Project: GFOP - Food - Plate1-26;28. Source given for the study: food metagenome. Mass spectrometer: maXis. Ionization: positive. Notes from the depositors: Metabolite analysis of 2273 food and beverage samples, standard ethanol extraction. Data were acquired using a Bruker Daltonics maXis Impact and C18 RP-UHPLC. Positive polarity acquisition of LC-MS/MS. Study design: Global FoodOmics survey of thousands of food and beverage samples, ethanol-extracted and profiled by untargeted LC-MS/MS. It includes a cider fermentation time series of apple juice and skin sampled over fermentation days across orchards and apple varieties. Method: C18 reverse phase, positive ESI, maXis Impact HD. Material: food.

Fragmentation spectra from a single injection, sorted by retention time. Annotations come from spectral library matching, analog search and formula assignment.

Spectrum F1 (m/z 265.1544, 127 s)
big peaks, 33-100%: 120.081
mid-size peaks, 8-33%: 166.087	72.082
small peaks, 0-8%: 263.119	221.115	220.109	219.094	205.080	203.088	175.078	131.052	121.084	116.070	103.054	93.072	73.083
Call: Fragments: 166.087 C9H12NO2+, 120.081 C8H10N+, 103.054 C8H7+. Level 2: Valylphenylalanine | C14H20N2O3 | [M+H]+ | CC(C)C(N)C(=O)NC(Cc1ccccc1)C(=O)O. Belongs to Organic acids and derivatives / Carboxylic acids and derivatives.

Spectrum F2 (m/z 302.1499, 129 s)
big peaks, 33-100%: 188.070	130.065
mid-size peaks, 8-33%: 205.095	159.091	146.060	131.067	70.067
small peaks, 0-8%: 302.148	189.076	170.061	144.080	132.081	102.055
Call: Tentative composition C16H20N3O3+. (p = 0.70).
Chance of each structure for C16H19N3O3 [M+H]+: prolyltryptophan, O=C(O)C(Cc1c[nH]c2ccccc12)NC(=O)C1CCCN1 (0.28); trp-pro, NC(Cc1c[nH]c2ccccc12)C(=O)N1CCCC1C(=O)O (0.03); not listed (0.69)

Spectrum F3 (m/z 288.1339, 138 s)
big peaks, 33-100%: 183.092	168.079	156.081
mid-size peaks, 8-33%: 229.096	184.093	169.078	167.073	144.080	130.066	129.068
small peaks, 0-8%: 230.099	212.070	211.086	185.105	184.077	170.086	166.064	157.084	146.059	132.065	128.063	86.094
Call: Assigned ions: 183.092 C12H11N2+, 156.081 C11H10N+, 130.066 C9H8N+. The ion is C15H18N3O3+. (p = 0.97)

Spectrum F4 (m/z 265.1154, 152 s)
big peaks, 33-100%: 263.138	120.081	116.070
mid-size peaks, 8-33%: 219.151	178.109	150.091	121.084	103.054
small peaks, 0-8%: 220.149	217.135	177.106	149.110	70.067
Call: The ion is C11H18N2NaO4+. Likely class: Carboxylic acids and derivatives. Another ion of the same compound would help confirm this. (p = 0.98)

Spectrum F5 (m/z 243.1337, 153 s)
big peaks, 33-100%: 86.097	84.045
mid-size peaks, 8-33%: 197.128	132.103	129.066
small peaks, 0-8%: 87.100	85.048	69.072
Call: Fragments: 197.128 C10H17N2O2+, 129.066 C5H9N2O2+, 86.097 C5H12N+, 84.045 C4H6NO+. The ion is C11H19N2O4+. Likely class: Carboxylic acids and derivatives. (p = 1.00)

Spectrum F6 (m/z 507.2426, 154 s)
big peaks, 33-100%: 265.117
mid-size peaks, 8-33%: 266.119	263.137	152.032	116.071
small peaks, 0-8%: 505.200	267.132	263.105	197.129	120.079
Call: The ion is C22H36N4NaO8+. (p = 0.91)

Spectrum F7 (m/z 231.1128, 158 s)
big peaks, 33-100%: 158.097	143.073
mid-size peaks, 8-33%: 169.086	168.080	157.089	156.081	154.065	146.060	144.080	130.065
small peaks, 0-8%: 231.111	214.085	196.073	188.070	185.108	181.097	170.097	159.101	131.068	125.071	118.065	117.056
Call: Marker ions: 130.065 indolylmethyl (quinolinium). [M+H]+ of Tetrahydroharman-3-carboxylic acid (C13H14N2O2); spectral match. CC1NC(C(=O)O)Cc2c1[nH]c1ccccc21. Belongs to Harmala alkaloids.

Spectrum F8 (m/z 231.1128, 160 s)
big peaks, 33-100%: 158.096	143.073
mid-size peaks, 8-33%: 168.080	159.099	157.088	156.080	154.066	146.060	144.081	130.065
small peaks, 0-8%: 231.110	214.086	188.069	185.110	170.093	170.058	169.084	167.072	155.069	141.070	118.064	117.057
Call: Main product ions: 168.080 C12H10N+, 158.096 C11H12N+, 130.065 C9H8N+. Neutral formula C13H14N2O2 ([M+H]+); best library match Tetrahydroharman-3-carboxylic acid, SMILES N1C(C(=O)O)Cc2c([nH]c3ccccc23)C1C. (Alkaloids and derivatives > Harmala alkaloids)

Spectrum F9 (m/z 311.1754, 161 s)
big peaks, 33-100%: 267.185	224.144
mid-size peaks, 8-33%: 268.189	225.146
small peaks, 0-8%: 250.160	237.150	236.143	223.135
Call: Fragment formulas: 267.185 C18H23N2+, 224.144 C16H18N+. Tentative composition C19H23N2O2+. (p = 0.62)

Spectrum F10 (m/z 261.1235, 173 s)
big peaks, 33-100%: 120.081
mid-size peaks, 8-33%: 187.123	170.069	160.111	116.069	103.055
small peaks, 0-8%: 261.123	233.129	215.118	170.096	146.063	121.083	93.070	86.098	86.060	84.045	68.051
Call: Fragment formulas: 120.081 C8H10N+, 103.055 C8H7+. C14H16N2O3, [M+H]+: cyclo(Phe-4-Hyp) or an isomer (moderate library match). O=C1NC(Cc2ccccc2)C(=O)N2CC(O)CC12. Compound class: Organic acids and derivatives / Carboxylic acids and derivatives.

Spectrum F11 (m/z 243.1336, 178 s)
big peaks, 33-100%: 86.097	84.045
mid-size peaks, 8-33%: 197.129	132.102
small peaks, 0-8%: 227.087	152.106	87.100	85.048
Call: Peaks explained: 86.097 C5H12N+, 84.045 C4H6NO+. The ion is C11H19N2O4+. Likely class: Carboxylic acids and derivatives. (p = 1.00)

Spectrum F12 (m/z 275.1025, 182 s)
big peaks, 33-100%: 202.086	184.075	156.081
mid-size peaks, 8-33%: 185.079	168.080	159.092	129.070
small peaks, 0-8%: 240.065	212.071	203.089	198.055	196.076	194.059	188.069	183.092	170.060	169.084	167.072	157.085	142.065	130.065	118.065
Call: Main product ions: 202.086 C12H12NO2+, 184.075 C12H10NO+, 156.081 C11H10N+. Best formula C14H14N2O4 as [M+H]+; not identified further.

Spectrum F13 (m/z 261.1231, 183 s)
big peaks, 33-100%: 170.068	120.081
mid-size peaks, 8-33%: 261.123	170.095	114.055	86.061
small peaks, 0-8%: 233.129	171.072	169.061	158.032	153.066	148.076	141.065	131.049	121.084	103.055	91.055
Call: Fragments: 233.129 C13H17N2O2+, 120.081 C8H10N+, 114.055 C5H8NO2+, 103.055 C8H7+. Tentative: cyclo(Phe-4-Hyp) (C14H16N2O3, [M+H]+), O=C1NC(Cc2ccccc2)C(=O)N2CC(O)CC12, or a close isomer. Compound class: Organic acids and derivatives > Carboxylic acids and derivatives.

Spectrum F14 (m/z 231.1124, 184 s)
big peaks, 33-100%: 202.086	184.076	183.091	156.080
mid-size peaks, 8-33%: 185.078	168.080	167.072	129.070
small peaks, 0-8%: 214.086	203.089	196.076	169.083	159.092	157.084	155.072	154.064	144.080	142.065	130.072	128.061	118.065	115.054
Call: Fragments: 202.086 C12H12NO2+, 196.076 C13H10NO+, 184.076 C12H10NO+, 156.080 C11H10N+, 129.070 C10H9+, 115.054 C9H7+. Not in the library, but it fragments like a known compound (COC(=O)C1(C)NCCc2c1[nH]c1ccccc21) offset by -14.0157 = -CH2. That gives C13H14N2O2 ([M+H]+). Suggests one CH2 fewer (demethylated form or lower homolog). Treat the relationship as a lead only.

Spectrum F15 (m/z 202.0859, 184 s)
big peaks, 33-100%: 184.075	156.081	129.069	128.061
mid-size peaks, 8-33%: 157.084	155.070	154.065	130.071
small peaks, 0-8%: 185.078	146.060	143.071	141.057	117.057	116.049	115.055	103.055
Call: Main product ions: 184.075 C12H10NO+, 156.081 C11H10N+, 154.065 C11H8N+, 129.069 C10H9+. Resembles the [M+H]+ spectrum of Indoleacrylic acid (O=C(O)C=Cc1c[nH]c2ccccc12, m/z 188.0706); the precursor differs by +CH2. Formula C12H11NO2, [M+H]+. The scaffold is a hypothesis. May be an in-source fragment of F12.

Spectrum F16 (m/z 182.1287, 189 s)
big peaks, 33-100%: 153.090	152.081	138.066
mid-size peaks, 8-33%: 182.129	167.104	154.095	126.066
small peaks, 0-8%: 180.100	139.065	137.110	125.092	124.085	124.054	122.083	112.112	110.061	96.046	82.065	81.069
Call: Main product ions: 152.081 C7H10N3O+, 138.066 C6H8N3O+, 126.066 C5H8N3O+, 82.065 C5H8N+. Ion C9H16N3O+, likely [M+H]+ of C9H15N3O; structure open. (p = 0.99)

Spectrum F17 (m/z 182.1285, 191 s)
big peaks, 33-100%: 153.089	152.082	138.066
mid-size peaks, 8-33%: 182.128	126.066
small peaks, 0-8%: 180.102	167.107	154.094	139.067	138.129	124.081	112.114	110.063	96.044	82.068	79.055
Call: Assigned ions: 152.082 C7H10N3O+, 138.066 C6H8N3O+, 126.066 C5H8N3O+. Ion C9H16N3O+, likely [M+H]+ of C9H15N3O; structure open. (p = 0.99)

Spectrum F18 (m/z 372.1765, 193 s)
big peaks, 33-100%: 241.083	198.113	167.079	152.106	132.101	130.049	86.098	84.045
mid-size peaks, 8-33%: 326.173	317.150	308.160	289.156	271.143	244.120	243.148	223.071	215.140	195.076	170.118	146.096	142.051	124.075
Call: Fragment formulas: 130.049 C5H8NO3+, 84.045 C4H6NO+. The ion is C16H26N3O7+. Likely class: Carboxylic acids and derivatives. (p = 0.97)

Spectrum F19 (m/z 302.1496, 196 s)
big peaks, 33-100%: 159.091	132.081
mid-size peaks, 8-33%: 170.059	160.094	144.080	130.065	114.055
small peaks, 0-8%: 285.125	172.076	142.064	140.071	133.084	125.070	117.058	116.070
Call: Characteristic ions: 159.091 tryptophan immonium. [M+H]+ of C16H19N3O3. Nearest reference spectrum trp-pro, NC(Cc1c[nH]c2ccccc12)C(=O)N1CCCC1C(=O)O; the fit is partial, so an isomer is as likely. Compound class: Organic acids and derivatives > Carboxylic acids and derivatives.

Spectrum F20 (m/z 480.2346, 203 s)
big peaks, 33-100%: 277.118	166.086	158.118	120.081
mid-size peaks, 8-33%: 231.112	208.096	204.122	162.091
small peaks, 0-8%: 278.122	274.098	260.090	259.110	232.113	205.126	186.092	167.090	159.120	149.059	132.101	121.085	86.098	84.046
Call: Assigned ions: 166.086 C9H12NO2+, 158.118 C8H16NO2+, 120.081 C8H10N+. Ion C23H34N3O8+, likely [M+H]+ of C23H33N3O8; structure open. (p = 0.95)

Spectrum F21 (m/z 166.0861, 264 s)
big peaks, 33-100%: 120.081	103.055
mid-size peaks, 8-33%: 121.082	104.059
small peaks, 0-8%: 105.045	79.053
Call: Fragment formulas: 120.081 C8H10N+, 103.055 C8H7+, 79.053 C6H7+. C9H11NO2, seen as [M+H]+; assigned to Phenylalanine, NC(Cc1ccccc1)C(=O)O. Likely class: Carboxylic acids and derivatives. (p = 0.93).
Chance of each structure for C9H11NO2 [M+H]+: Phenylalanine, NC(Cc1ccccc1)C(=O)O (0.93); not listed (0.07)

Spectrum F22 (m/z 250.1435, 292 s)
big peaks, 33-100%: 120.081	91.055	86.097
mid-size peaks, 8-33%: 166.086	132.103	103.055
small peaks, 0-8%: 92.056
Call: Peaks explained: 120.081 C8H10N+, 91.055 C7H7+, 86.097 C5H12N+. The ion is C14H20NO3+. Likely class: Carboxylic acids and derivatives. (p = 1.00)

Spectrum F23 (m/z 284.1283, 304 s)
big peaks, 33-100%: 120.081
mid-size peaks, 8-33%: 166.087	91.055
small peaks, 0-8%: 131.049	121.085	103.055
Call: Level 2: C17H17NO3 | [M+H]+ | O=C(Cc1ccccc1)NC(Cc1ccccc1)C(=O)O. Belongs to Organic acids and derivatives > Carboxylic acids and derivatives.

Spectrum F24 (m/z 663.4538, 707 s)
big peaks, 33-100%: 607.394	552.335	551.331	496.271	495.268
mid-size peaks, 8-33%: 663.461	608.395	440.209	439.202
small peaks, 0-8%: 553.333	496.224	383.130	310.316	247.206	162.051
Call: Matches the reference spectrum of Tris(2,4-di-tert-butylphenyl)phosphate. Formula C42H63O4P, ion [M+H]+, structure CC(C)(C)c1ccc(OP(=O)(Oc2ccc(C(C)(C)C)cc2C(C)(C)C)Oc2ccc(C(C)(C)C)cc2C(C)(C)C)c(C(C)(C)C)c1. Class: Organic phosphoric acids and derivatives.
